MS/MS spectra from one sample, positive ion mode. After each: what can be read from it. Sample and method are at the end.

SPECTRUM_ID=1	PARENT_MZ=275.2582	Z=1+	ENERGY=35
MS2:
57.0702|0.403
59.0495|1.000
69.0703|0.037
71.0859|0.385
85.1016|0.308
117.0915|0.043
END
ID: Fragments: 59.0495 C3H7O+, 57.0702 C4H9+. Likely formula C16H34O3 ([M+H]+, ion C16H35O3+). Confidence 0.99. It comes off at 444 s.
Candidates for C16H34O3 [M+H]+, with the chance of each: 1-(1-decoxypropan-2-yloxy)propan-2-ol, CCCCCCCCCCOCC(C)OCC(C)O, p=11%; CC(C)CCCC(C)CCOCC(C)OCC(C)O (in silico), p=8%; not listed, p=81%

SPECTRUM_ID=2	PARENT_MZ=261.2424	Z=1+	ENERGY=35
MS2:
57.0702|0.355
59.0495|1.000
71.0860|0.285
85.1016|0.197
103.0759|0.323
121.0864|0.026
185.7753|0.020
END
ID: Likely formula C15H32O3 ([M+H]+, ion C15H33O3+). Likely class: Organooxygen compounds. Confidence 0.97. It comes off at 444 s.
Candidates for C15H32O3 [M+H]+, with the chance of each: 1-[2-(2-methoxyethoxy)ethoxy]decane, CCCCCCCCCCOCCOCCOC, p=45%; not listed, p=55%

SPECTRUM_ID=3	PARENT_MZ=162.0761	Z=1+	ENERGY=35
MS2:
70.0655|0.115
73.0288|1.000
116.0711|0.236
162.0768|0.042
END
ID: Fragment formulas: 116.0711 C5H10NO2+, 73.0288 C3H5O2+. The ion is C6H12NO4+. Confidence 0.99. It comes off at 444 s.

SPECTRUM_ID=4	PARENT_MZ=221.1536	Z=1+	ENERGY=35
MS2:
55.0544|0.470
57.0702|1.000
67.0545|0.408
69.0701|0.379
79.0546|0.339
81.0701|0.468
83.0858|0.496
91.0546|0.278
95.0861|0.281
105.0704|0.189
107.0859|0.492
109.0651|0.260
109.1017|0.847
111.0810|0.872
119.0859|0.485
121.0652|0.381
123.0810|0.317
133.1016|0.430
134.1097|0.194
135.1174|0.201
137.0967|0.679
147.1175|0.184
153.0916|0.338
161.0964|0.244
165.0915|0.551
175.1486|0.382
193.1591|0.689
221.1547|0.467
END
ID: The ion is C14H21O2+. Confidence 1.00. It comes off at 444 s.

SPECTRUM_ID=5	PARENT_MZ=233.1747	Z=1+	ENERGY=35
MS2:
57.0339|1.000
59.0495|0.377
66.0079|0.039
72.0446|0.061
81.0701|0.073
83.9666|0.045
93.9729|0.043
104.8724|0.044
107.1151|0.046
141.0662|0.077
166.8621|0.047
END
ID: Peaks explained: 59.0495 C3H7O+, 57.0339 C3H5O+. The ion is C12H25O4+. Confidence 0.98. It comes off at 445 s.
Candidates, with the chance of each: C=CCOCC(C)OCC(C)OCC(C)O as [M+H]+, p=5%; Tetrapropylene glycol, CC(O)COC(C)COC(C)COC(C)CO as [M+H-H2O]+, p=5%; not listed, p=90%

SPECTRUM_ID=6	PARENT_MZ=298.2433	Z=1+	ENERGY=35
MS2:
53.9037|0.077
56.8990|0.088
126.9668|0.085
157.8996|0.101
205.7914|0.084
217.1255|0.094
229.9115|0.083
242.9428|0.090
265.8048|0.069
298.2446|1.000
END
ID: Unknown. It comes off at 445 s.

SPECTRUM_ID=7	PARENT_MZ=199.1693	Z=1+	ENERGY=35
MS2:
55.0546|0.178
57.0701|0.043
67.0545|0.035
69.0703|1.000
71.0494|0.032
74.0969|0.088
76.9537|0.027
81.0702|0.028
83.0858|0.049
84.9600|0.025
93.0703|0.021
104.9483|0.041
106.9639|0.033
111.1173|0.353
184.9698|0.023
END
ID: The ion is C12H23O2+. Confidence 1.00. It comes off at 446 s.

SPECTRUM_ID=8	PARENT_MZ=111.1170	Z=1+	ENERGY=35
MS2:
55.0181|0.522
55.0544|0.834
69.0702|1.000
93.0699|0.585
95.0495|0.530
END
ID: The ion is C8H15+. Confidence 1.00. It comes off at 447 s.

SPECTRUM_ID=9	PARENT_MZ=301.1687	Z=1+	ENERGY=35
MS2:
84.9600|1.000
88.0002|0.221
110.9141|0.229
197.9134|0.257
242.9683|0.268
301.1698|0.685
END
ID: Not annotated. It comes off at 447 s.

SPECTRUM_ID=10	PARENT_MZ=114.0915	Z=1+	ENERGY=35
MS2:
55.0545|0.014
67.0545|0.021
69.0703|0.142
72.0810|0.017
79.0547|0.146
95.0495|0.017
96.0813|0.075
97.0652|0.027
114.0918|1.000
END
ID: Peaks explained: 97.0652 C6H9O+, 96.0813 C6H10N+, 79.0547 C6H7+, 69.0703 C5H9+. The ion is C6H12NO+. Confidence 1.00. It comes off at 447 s.

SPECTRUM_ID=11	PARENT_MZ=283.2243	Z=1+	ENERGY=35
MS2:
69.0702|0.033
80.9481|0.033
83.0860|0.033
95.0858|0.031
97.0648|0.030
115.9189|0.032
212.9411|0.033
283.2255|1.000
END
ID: Likely formula C15H32O3 ([M+Na]+, ion C15H32NaO3+). Another ion of the same compound would help confirm this. Confidence 0.90. It comes off at 448 s.

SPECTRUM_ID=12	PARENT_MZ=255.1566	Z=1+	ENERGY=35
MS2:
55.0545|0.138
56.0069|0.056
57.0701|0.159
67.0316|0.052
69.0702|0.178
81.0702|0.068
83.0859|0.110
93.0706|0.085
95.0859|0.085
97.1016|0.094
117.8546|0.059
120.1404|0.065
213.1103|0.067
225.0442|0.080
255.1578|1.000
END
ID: The ion is C12H24NaO4+. Another ion of the same compound would help confirm this. Confidence 0.96. It comes off at 449 s.

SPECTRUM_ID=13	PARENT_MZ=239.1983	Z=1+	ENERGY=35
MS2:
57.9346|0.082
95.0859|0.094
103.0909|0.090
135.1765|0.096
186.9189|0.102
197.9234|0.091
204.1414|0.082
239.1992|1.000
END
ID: No confident match or formula. It comes off at 449 s.

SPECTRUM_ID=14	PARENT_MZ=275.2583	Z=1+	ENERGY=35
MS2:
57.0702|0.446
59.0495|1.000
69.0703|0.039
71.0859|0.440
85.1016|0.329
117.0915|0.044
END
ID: Likely formula C16H34O3 ([M+H]+, ion C16H35O3+). Confidence 0.99. It comes off at 449 s.
Candidates for C16H34O3 [M+H]+, with the chance of each: 1-(1-decoxypropan-2-yloxy)propan-2-ol, CCCCCCCCCCOCC(C)OCC(C)O, p=11%; CC(C)CCCC(C)CCOCC(C)OCC(C)O (in silico), p=8%; not listed, p=81%

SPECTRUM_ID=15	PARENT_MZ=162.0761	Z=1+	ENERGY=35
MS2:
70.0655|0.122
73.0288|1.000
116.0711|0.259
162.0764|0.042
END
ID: Main product ions: 116.0711 C5H10NO2+, 73.0288 C3H5O2+, 70.0655 C4H8N+. The ion is C6H12NO4+. Confidence 0.99. It comes off at 450 s.

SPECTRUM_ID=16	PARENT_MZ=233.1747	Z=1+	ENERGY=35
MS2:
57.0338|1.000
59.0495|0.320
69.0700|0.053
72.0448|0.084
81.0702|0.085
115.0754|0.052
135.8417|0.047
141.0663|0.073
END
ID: The ion is C12H25O4+. Confidence 0.98. It comes off at 450 s.
Candidates, with the chance of each: C=CCOCC(C)OCC(C)OCC(C)O as [M+H]+, p=5%; Tetrapropylene glycol, CC(O)COC(C)COC(C)COC(C)CO as [M+H-H2O]+, p=5%; not listed, p=90%

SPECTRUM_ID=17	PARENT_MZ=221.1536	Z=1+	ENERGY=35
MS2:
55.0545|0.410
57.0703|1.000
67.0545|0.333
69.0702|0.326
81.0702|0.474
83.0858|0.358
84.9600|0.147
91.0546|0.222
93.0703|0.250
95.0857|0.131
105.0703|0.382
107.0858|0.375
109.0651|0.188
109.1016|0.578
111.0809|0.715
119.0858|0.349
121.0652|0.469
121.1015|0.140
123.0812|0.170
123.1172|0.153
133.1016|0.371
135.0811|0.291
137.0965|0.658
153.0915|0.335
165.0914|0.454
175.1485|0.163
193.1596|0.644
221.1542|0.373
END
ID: The ion is C14H21O2+. Confidence 1.00. It comes off at 450 s.

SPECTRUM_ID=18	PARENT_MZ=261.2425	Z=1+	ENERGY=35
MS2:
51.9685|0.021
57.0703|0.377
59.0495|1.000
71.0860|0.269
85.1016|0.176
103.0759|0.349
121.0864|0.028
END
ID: Fragment formulas: 103.0759 C5H11O2+, 85.1016 C6H13+, 71.0860 C5H11+, 59.0495 C3H7O+, 57.0703 C4H9+. Likely formula C15H32O3 ([M+H]+, ion C15H33O3+). Likely class: Organooxygen compounds. Confidence 0.97. It comes off at 451 s.
Candidates for C15H32O3 [M+H]+, with the chance of each: 1-[2-(2-methoxyethoxy)ethoxy]decane, CCCCCCCCCCOCCOCCOC, p=45%; not listed, p=55%

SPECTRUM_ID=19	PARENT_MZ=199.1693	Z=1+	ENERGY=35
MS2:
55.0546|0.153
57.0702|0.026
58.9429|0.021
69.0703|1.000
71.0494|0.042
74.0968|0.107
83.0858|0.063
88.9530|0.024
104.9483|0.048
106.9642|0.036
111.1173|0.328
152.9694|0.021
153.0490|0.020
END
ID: The ion is C12H23O2+. Confidence 1.00. It comes off at 451 s.

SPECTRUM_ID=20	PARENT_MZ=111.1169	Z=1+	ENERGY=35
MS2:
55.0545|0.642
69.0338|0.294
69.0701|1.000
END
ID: The ion is C8H15+. Confidence 1.00. It comes off at 452 s.

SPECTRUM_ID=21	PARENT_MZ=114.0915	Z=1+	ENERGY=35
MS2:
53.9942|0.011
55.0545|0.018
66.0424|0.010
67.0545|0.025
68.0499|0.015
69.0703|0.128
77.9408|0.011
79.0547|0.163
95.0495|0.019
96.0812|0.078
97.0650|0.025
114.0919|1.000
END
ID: Fragments: 79.0547 C6H7+, 69.0703 C5H9+. The ion is C6H12NO+. Confidence 1.00. It comes off at 453 s.

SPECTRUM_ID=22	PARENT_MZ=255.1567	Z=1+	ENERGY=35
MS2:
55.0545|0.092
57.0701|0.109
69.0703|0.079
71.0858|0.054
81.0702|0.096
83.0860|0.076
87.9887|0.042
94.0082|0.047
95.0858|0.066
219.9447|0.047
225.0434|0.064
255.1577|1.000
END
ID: The ion is C12H24NaO4+. Another ion of the same compound would help confirm this. Confidence 0.96. It comes off at 454 s.

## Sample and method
Sample origin: Vibrio cholerae
Acquired on: Thermo Fusion Orbitrap
This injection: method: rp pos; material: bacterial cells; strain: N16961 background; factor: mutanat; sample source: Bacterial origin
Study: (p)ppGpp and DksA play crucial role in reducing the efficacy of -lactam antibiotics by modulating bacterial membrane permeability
